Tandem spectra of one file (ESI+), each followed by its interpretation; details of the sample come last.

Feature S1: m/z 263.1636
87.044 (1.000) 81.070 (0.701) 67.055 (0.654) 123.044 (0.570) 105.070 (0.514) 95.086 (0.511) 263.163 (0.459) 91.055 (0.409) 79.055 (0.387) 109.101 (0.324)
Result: The ion is C16H23O3+. It comes off at 0.2 min.
Peak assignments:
263.163 C16H23O3+ precursor
123.044 C7H7O2+
109.101 C8H13+
105.070 C8H9+
95.086 C7H11+
91.055 C7H7+
87.044 C4H7O2+
81.070 C6H9+
79.055 C6H7+
67.055 C5H7+

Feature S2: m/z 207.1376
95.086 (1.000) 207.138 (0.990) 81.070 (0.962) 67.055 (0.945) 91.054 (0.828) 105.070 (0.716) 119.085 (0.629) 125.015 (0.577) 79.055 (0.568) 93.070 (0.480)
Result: The ion is C13H19O2+. It comes off at 0.2 min.
Peak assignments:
207.138 C13H19O2+ precursor
119.085 C9H11+ (C4H8O2 lost)
105.070 C8H9+
95.086 C7H11+
93.070 C7H9+
91.054 C7H7+
81.070 C6H9+
79.055 C6H7+
67.055 C5H7+

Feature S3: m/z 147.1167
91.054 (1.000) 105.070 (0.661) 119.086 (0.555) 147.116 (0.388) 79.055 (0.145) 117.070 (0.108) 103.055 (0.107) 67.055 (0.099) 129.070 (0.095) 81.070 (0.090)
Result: The ion is C11H15+. It comes off at 0.2 min.
Peak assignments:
147.116 C11H15+ precursor
119.086 C9H11+ (C2H4 lost)
117.070 C9H9+ (C2H6 lost)
105.070 C8H9+ (C3H6 lost)
103.055 C8H7+ (C3H8 lost)
91.054 C7H7+ (C4H8 lost)
81.070 C6H9+ (C5H6 lost)
79.055 C6H7+ (C5H8 lost)
67.055 C5H7+ (C6H8 lost)

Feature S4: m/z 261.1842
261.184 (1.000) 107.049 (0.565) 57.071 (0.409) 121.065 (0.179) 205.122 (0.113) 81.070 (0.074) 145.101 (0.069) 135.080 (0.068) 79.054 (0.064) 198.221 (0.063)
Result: The ion is C17H25O2+. It comes off at 0.2 min.
Peak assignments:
261.184 C17H25O2+ precursor
205.122 C13H17O2+ (C4H8 lost)
145.101 C11H13+
135.080 C9H11O+
121.065 C8H9O+
107.049 C7H7O+
81.070 C6H9+
79.054 C6H7+
57.071 C4H9+

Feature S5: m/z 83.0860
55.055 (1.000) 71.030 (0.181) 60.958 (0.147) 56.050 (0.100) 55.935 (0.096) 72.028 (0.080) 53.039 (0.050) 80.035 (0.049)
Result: The ion is C6H11+. It comes off at 0.2 min.
Structure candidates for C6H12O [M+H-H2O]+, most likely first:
0.37 3-Hexen-1-ol, CCC=CCCO
0.08 1-hexen-3-ol, C=CC(O)CCC
0.06 Cyclohexanol, OC1CCCCC1
0.49 other
Peak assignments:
55.055 C4H7+ (C2H4 lost)
53.039 C4H5+ (C2H6 lost)

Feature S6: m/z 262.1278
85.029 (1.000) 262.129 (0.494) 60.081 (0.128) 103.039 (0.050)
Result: CAR 4:1;O2, C11H19NO6, [M+H]+ (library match). Class: acylcarnitine. It comes off at 0.3 min.
Peak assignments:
262.129 C11H20NO6+ precursor
103.039 C4H7O3+
85.029 C4H5O2+
60.081 C3H10N+

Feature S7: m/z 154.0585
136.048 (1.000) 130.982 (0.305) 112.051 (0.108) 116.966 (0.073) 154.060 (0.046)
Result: The ion is C4H9N3NaO2+. Class: Carboxylic acids and derivatives. It comes off at 0.5 min.
Structure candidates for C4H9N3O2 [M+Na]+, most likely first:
0.20 Creatine, CN(CC(=O)O)C(=N)N
0.07 2-carbamimidamidopropanoic acid, CC(NC(=N)N)C(=O)O
0.73 other
Peak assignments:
154.060 C4H9N3NaO2+ precursor
136.048 C4H7N3NaO+ (H2O lost)
112.051 C4H6N3O+ (H3NaO lost)

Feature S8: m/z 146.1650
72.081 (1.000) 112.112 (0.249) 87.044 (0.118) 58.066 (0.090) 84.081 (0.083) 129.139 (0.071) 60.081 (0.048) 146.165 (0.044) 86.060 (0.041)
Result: [M+H]+ of spermidine (C7H19N3); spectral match. C(CCCN)NCCCN. Belongs to Organic nitrogen compounds > Organonitrogen compounds. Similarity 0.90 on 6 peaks. It comes off at 0.5 min.
Peak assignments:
146.165 C7H20N3+ precursor
129.139 C7H17N2+ (NH3 lost)
72.081 C4H10N+ (C3H10N2 lost)
58.066 C3H8N+ (C4H12N2 lost)

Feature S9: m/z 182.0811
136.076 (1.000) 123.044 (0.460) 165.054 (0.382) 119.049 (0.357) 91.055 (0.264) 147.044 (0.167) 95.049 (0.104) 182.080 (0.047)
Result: Putatively Tyrosine (C9H11NO3, [M+H]+): NC(Cc1ccc(O)cc1)C(=O)O. Compound class: Carboxylic acids and derivatives. It comes off at 0.5 min.
Peak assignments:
182.080 C9H12NO3+ precursor
165.054 C9H9O3+ (NH3 lost)
147.044 C9H7O2+ (H2O + NH3 lost)
136.076 C8H10NO+ (CH2O2 lost)
123.044 C7H7O2+ (C2H5NO lost)
119.049 C8H7O+ (CH5NO2 lost)
95.049 C6H7O+ (C3H5NO2 lost)
91.055 C7H7+ (C2H5NO3 lost)

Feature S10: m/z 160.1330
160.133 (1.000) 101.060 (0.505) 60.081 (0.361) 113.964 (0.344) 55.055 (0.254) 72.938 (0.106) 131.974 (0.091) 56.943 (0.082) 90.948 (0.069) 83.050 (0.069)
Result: The ion is C8H18NO2+. It comes off at 0.5 min.
Peak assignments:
160.133 C8H18NO2+ precursor
101.060 C5H9O2+ (C3H9N lost)
83.050 C5H7O+ (C3H11NO lost)
60.081 C3H10N+
55.055 C4H7+

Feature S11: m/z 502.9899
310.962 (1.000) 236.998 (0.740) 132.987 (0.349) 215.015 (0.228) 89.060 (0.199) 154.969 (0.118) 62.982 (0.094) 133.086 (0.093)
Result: Not annotated. It comes off at 0.5 min.

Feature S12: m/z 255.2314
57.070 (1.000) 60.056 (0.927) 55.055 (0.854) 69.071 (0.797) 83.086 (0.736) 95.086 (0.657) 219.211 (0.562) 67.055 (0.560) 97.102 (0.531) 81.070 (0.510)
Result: The ion is C16H31O2+. Class: Fatty Acyls. It comes off at 0.6 min.
Peak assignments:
219.211 C16H27+ (2 H2O lost)
97.102 C7H13+
95.086 C7H11+
83.086 C6H11+
81.070 C6H9+
69.071 C5H9+
67.055 C5H7+
57.070 C4H9+
55.055 C4H7+

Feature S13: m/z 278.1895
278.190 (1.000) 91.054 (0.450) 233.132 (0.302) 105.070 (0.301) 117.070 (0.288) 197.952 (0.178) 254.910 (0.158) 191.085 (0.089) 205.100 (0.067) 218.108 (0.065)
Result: The ion is C20H24N+. It comes off at 0.6 min.
Peak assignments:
278.190 C20H24N+ precursor
233.132 C18H17+ (C2H7N lost)
191.085 C15H11+ (C5H13N lost)
117.070 C9H9+
105.070 C8H9+
91.054 C7H7+

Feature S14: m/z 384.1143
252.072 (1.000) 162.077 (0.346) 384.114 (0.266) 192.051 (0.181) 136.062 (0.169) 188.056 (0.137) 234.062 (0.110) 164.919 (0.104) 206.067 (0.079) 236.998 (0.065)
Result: [M+H]+, C14H17N5O8, O=C(O)CC(Nc1ncnc2c1ncn2C1OC(CO)C(O)C1O)C(=O)O, S-N6-succinyladenosine [level 2]. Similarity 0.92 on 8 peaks. It comes off at 0.6 min.
Peak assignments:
384.114 C14H18N5O8+ precursor
136.062 C5H6N5+ protonated adenine

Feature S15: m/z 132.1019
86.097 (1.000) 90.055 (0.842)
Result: C6H14NO2+; most likely C6H13NO2 as [M+H]+. No structure assigned. Class: Carboxylic acids and derivatives. It comes off at 0.7 min.
Structure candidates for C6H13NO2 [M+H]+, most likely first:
0.37 Leucine, CC(C)CC(N)C(=O)O
0.06 Isoleucine, CCC(C)C(N)C(=O)O
0.57 other
Peak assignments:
90.055 C3H8NO2+ (C3H6 lost)
86.097 C5H12N+ (CH2O2 lost)

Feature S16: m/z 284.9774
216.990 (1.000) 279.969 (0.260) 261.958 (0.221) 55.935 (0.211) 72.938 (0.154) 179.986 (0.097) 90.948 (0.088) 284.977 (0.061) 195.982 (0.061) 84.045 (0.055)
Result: Not annotated. It comes off at 0.7 min.

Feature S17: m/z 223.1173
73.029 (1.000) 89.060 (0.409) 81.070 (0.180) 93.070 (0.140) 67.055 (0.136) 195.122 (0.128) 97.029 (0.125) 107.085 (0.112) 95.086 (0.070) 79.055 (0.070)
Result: C9H19O6+; most likely C9H18O6 as [M+H]+. No structure assigned. It comes off at 1.0 min.
Structure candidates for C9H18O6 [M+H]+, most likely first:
0.59 2-[2-[2-(2-hydroxyethoxy)ethoxy]ethoxy]ethyl formate, O=COCCOCCOCCOCCO
0.41 other
Peak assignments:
107.085 C8H11+
97.029 C5H5O2+
95.086 C7H11+
93.070 C7H9+
89.060 C4H9O2+
81.070 C6H9+
79.055 C6H7+
73.029 C3H5O2+
67.055 C5H7+

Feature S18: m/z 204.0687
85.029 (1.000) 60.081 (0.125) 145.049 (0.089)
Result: Tentative composition C8H14NO3S+. Another ion of the same compound would help confirm this. It comes off at 1.1 min.
Peak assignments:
85.029 C4H5O2+

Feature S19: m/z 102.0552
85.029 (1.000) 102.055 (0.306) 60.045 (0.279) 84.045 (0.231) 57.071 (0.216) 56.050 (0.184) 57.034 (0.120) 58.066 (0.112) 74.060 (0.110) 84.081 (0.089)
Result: C4H8NO2+; most likely C4H7NO2 as [M+H]+. No structure assigned. It comes off at 1.2 min.
Structure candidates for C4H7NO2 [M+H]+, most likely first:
0.13 Homoserine lactone, NC1CCOC1=O
0.04 4-aminooxolan-2-one, NC1COC(=O)C1
0.03 Acetoacetamide, CC(=O)CC(N)=O
0.03 5-aminooxolan-2-one, NC1CCC(=O)O1
0.77 other
Peak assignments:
102.055 C4H8NO2+ precursor
85.029 C4H5O2+ (NH3 lost)
84.045 C4H6NO+ (H2O lost)
74.060 C3H8NO+ (CO lost)
60.045 C2H6NO+ (C2H2O lost)
58.066 C3H8N+ (CO2 lost)
57.034 C3H5O+ (CH3NO lost)
56.050 C3H6N+ (CH2O2 lost)

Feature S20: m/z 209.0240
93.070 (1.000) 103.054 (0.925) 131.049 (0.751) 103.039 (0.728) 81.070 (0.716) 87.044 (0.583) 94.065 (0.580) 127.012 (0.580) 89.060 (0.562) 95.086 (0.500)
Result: C8H10NaO3S+; most likely C8H10O3S as [M+Na]+. No structure assigned. Class: Benzene and substituted derivatives. Another ion of the same compound would help confirm this. It comes off at 1.2 min.
Peak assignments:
103.054 C8H7+
103.039 C4H7O3+
93.070 C7H9+
89.060 C4H9O2+
87.044 C4H7O2+
81.070 C6H9+

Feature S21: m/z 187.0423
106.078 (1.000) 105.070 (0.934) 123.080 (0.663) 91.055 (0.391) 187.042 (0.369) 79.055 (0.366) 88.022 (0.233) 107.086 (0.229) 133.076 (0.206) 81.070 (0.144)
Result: C8H11O3S+; most likely C8H10O3S as [M+H]+. No structure assigned. Class: Benzene and substituted derivatives. It comes off at 1.2 min.
Structure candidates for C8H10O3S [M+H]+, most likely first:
0.12 3,5-dimethylbenzenesulfonic acid, Cc1cc(C)cc(S(=O)(=O)O)c1
0.07 3,4-dimethylbenzenesulfonic acid, Cc1ccc(S(=O)(=O)O)cc1C
0.81 other
Peak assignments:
187.042 C8H11O3S+ precursor
123.080 C8H11O+ (O2S lost)
107.086 C8H11+ (SO3 lost)
106.078 C8H10+•
105.070 C8H9+ (H2O3S lost)
91.055 C7H7+ (CH4O3S lost)
81.070 C6H9+
79.055 C6H7+

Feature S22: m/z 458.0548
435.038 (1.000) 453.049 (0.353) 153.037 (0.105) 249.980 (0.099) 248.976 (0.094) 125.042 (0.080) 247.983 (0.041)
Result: Unknown. It comes off at 1.4 min.

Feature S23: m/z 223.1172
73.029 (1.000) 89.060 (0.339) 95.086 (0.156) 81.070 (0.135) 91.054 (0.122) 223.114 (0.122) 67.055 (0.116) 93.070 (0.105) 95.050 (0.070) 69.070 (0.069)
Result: C9H19O6+; most likely C9H18O6 as [M+H]+. No structure assigned. It comes off at 1.4 min.
Structure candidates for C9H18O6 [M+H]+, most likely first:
0.59 2-[2-[2-(2-hydroxyethoxy)ethoxy]ethoxy]ethyl formate, O=COCCOCCOCCOCCO
0.41 other
Peak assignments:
95.086 C7H11+
95.050 C6H7O+
93.070 C7H9+
91.054 C7H7+
89.060 C4H9O2+
81.070 C6H9+
73.029 C3H5O2+
69.070 C5H9+
67.055 C5H7+

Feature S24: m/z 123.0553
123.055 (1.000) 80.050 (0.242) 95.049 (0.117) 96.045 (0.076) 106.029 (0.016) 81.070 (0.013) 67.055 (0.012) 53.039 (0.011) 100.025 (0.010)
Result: [M+H]+ of C6H6N2O. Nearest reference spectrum Nicotinamide, NC(=O)c1cccnc1; the fit is partial, so an isomer is as likely. The isomer Isonicotinamide (NC(=O)c1ccncc1) fits about as well. Class: Organoheterocyclic compounds / Pyridines and derivatives. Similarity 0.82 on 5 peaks. It comes off at 1.5 min.
Peak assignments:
123.055 C6H7N2O+ precursor
106.029 C6H4NO+ (NH3 lost)
96.045 C5H6NO+ (HCN lost)
80.050 C5H6N+ (HNCO lost)
53.039 C4H5+ (C2H2N2O lost)

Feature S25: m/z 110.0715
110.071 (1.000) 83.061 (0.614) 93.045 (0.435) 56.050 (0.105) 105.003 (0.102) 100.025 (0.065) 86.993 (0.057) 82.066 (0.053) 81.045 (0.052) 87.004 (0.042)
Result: C5H8N3+; most likely C5H7N3 as [M+H]+. No structure assigned. It comes off at 1.5 min.
Structure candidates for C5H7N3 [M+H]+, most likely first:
0.16 2-(1H-imidazol-5-yl)ethenamine, NC=Cc1cnc[nH]1
0.84 other
Peak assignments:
110.071 C5H8N3+ precursor
93.045 C5H5N2+ (NH3 lost)
83.061 C4H7N2+ (HCN lost)
81.045 C4H5N2+ (CH3N lost)
56.050 C3H6N+ (C2H2N2 lost)

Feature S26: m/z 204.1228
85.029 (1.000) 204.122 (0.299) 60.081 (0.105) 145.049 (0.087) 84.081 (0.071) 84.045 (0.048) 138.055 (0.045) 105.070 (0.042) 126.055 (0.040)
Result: [M+H]+ of Acetylcarnitine (C9H17NO4); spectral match. CC(=O)OC(CC(=O)[O-])C[N+](C)(C)C. Compound class: Fatty Acyls. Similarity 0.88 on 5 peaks. It comes off at 1.5 min.
Peak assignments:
204.122 C9H18NO4+ precursor
145.049 C6H9O4+ (C3H9N lost)
85.029 C4H5O2+ acylcarnitine marker
84.081 C5H10N+
60.081 C3H10N+ protonated trimethylamine

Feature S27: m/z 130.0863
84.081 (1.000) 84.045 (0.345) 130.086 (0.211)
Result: C6H12NO2+; most likely C6H11NO2 as [M+H]+. No structure assigned. Class: Carboxylic acids and derivatives. It comes off at 1.5 min.
Structure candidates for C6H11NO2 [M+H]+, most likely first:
0.35 Pipecolic acid, O=C(O)C1CCCCN1
0.65 other
Peak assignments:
130.086 C6H12NO2+ precursor
84.081 C5H10N+ (CH2O2 lost)
84.045 C4H6NO+ (C2H6O lost)

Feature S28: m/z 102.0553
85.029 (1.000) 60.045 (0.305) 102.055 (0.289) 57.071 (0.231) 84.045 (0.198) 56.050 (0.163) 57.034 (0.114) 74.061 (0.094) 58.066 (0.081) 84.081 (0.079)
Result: C4H8NO2+; most likely C4H7NO2 as [M+H]+. No structure assigned. It comes off at 1.6 min.
Structure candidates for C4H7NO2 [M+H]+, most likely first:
0.13 Homoserine lactone, NC1CCOC1=O
0.04 4-aminooxolan-2-one, NC1COC(=O)C1
0.03 Acetoacetamide, CC(=O)CC(N)=O
0.03 5-aminooxolan-2-one, NC1CCC(=O)O1
0.77 other
Peak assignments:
102.055 C4H8NO2+ precursor
85.029 C4H5O2+ (NH3 lost)
84.045 C4H6NO+ (H2O lost)
74.061 C3H8NO+ (CO lost)
60.045 C2H6NO+ (C2H2O lost)
58.066 C3H8N+ (CO2 lost)
57.034 C3H5O+ (CH3NO lost)
56.050 C3H6N+ (CH2O2 lost)

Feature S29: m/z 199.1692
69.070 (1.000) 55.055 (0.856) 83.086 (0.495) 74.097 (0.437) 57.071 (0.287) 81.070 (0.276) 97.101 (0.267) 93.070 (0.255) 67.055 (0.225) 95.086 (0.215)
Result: C12H23O2+; most likely C12H22O2 as [M+H]+. No structure assigned. It comes off at 1.7 min.
Peak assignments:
97.101 C7H13+
95.086 C7H11+
93.070 C7H9+
83.086 C6H11+
81.070 C6H9+
69.070 C5H9+
67.055 C5H7+
57.071 C4H9+
55.055 C4H7+

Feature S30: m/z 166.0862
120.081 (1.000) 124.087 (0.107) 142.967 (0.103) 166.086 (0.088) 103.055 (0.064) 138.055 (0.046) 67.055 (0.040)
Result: The ion is C9H12NO2+. Class: Carboxylic acids and derivatives. It comes off at 1.8 min.
Peak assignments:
166.086 C9H12NO2+ precursor
138.055 C7H8NO2+ (C2H4 lost)
120.081 C8H10N+ (CH2O2 lost)
103.055 C8H7+ (CH5NO2 lost)
67.055 C5H7+ (C4H5NO2 lost)

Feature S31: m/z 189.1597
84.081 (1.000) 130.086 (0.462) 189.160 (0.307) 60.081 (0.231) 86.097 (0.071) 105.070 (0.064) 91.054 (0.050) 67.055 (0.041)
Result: The ion is C9H21N2O2+. It comes off at 1.8 min.
Peak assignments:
189.160 C9H21N2O2+ precursor
130.086 C6H12NO2+ (C3H9N lost)
91.054 C7H7+ (C2H14N2O2 lost)
86.097 C5H12N+
84.081 C5H10N+
67.055 C5H7+
60.081 C3H10N+

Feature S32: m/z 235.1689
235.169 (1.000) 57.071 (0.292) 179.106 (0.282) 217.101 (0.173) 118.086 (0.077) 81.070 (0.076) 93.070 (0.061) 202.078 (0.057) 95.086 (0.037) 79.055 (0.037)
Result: C15H23O2+; most likely C15H22O2 as [M+H]+. No structure assigned. It comes off at 1.8 min.
Structure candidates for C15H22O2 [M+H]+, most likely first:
0.22 3,5-Di-tert-butylbenzoic acid, CC(C)(C)c1cc(C(=O)O)cc(C(C)(C)C)c1
0.11 3,5-Ditert-butyl-4-hydroxybenzaldehyde, CC(C)(C)c1cc(C=O)cc(C(C)(C)C)c1O
0.11 3,5-Di-tert-butylsalicylaldehyde, CC(C)(C)c1cc(C=O)c(O)c(C(C)(C)C)c1
0.56 other
Peak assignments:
235.169 C15H23O2+ precursor
179.106 C11H15O2+ (C4H8 lost)
95.086 C7H11+
93.070 C7H9+
81.070 C6H9+
79.055 C6H7+
57.071 C4H9+

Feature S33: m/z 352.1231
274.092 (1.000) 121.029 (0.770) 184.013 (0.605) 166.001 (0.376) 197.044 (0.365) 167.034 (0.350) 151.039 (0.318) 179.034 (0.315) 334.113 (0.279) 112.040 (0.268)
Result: C13H22NO10+; most likely C13H21NO10 as [M+H]+. No structure assigned. It comes off at 1.9 min.
Structure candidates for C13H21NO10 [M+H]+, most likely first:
0.10 N-Acetyl-9-O-acetylneuraminic acid, CC(=O)NC1C(O)CC(O)(C(=O)O)OC1C(O)C(O)COC(C)=O
0.05 CC(=O)NC1C(OC(C)=O)CC(O)(C(=O)O)OC1C(O)C(O)CO
0.05 7-O-Acetyl-N-acetylneuraminic acid, CC(=O)NC1C(O)CC(O)(C(=O)O)OC1C(OC(C)=O)C(O)CO
0.03 CC(=O)N(C(C)=O)C1C(O)CC(O)(C(=O)O)OC1C(O)C(O)CO
0.77 other
Peak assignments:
334.113 C13H20NO9+ (H2O lost)
274.092 C11H16NO7+ (C2H6O3 lost)
179.034 C9H7O4+
167.034 C8H7O4+
151.039 C8H7O3+
121.029 C7H5O2+
112.040 C5H6NO2+

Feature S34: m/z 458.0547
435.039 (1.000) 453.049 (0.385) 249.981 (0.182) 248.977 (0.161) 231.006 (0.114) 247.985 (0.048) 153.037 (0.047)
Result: Not annotated. It comes off at 2.0 min.

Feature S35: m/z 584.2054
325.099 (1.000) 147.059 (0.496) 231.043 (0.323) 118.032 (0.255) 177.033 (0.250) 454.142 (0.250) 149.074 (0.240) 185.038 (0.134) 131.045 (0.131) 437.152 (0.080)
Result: C21H38N5O10S2+; most likely C21H37N5O10S2 as [M+H]+. No structure assigned. It comes off at 2.0 min.
Structure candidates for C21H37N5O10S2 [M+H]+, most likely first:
0.23 CC(C)(CO)C(O)C(=O)NCCC(=O)NCCSSCC(NC(=O)CCC(N)C(=O)O)C(=O)NCC(=O)O (in silico)
0.77 other
Peak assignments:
149.074 C5H13N2OS+
147.059 C5H11N2OS+
131.045 C4H7N2O3+
118.032 C4H8NOS+

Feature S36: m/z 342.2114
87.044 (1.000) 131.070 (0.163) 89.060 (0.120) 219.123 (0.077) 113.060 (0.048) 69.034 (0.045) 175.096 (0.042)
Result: C14H32NO8+; most likely C14H28O8 as [M+NH4]+. No structure assigned. It comes off at 2.1 min.
Structure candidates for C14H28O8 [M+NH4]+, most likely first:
0.34 formylmethyl hexaethylene glycol, O=CCOCCOCCOCCOCCOCCOCCO
0.05 O=C(O)CCCOCCOCCOCCOCCOCCO (in silico)
0.61 other
Peak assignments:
175.096 C8H15O4+
131.070 C6H11O3+
113.060 C6H9O2+
89.060 C4H9O2+
87.044 C4H7O2+
69.034 C4H5O+

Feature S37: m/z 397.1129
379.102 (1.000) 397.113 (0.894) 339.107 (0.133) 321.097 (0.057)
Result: Formula C18H20O10 ([M+H]+), rings plus double bonds: 9. No structure assigned. It comes off at 2.1 min.
Peak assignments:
397.113 C18H21O10+ precursor
379.102 C18H19O9+ (H2O lost)
339.107 C16H19O8+ (C2H2O2 lost)
321.097 C16H17O7+ (C2H4O3 lost)

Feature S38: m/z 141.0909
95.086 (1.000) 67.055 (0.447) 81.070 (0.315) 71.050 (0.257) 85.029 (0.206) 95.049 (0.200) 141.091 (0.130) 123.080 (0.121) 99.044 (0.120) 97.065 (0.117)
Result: C8H13O2+; most likely C8H12O2 as [M+H]+. No structure assigned. It comes off at 2.1 min.
Structure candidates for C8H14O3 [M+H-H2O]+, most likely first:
0.10 2-Oxooctanoic acid, CCCCCCC(=O)C(=O)O
0.04 4-keto-n-caprylic acid, CCCCC(=O)CCC(=O)O
0.86 other
Peak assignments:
141.091 C8H13O2+ precursor
123.080 C8H11O+ (H2O lost)
99.044 C5H7O2+ (C3H6 lost)
97.065 C6H9O+ (C2H4O lost)
95.086 C7H11+ (CH2O2 lost)
95.049 C6H7O+ (C2H6O lost)
85.029 C4H5O2+ (C4H8 lost)
81.070 C6H9+ (C2H4O2 lost)
71.050 C4H7O+ (C4H6O lost)
67.055 C5H7+ (C3H6O2 lost)

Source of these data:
Instrument: q-exactive plus
Study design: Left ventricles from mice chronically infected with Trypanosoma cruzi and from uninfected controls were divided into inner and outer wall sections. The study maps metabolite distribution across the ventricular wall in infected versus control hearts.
Run type: pooled QC
Data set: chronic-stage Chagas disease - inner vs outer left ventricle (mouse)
